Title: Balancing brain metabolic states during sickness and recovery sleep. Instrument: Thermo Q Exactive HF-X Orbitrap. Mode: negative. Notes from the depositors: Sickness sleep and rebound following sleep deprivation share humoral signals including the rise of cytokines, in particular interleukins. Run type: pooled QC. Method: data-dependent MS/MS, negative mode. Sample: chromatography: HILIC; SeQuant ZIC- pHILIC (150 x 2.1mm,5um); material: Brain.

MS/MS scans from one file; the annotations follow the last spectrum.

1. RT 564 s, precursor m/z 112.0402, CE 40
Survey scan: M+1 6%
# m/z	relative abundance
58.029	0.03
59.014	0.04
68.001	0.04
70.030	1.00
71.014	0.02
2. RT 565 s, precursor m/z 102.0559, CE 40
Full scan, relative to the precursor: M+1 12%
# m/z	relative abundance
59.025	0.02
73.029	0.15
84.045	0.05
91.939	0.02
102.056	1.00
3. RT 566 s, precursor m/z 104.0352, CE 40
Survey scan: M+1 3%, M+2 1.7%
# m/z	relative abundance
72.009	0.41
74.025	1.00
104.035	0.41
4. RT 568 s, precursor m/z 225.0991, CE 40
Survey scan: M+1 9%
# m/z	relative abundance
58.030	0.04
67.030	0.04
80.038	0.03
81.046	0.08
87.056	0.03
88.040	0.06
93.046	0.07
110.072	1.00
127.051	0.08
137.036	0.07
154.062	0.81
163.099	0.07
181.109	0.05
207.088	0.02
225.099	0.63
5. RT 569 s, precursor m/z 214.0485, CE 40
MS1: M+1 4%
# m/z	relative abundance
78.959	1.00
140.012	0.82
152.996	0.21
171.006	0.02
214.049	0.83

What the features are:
1 (112.0402): Ion formula C5H6NO2-; adduct and structure open. (p = 1.00)
2 (102.0559): Ion formula C4H8NO2-; adduct and structure open. Possibly formed in the source. (p = 0.99)
3 (104.0352): Ion C3H6NO3-, likely [M-H]- of C3H7NO3; structure open. (p = 0.96).
Possible structures for C3H7NO3 [M-H]- (probability): SERINE, NC(CO)C(=O)O (0.22); 2,3-dihydroxypropanamide, NC(=O)C(O)CO (0.04); something else (0.74)
4 (225.0991): Ion C9H13N4O3-, likely [M-H]- of C9H14N4O3; structure open. (p = 0.98).
Possible structures for C9H14N4O3 [M-H]- (probability): Alanylhistidine, CC(N)C(=O)NC(Cc1cnc[nH]1)C(=O)O (0.42); Carnosine, NCCC(=O)NC(Cc1cnc[nH]1)C(=O)O (0.34); something else (0.24)
5 (214.0485): Ion formula C5H13NO6P-; adduct and structure open. Class: Glycerophospholipids.
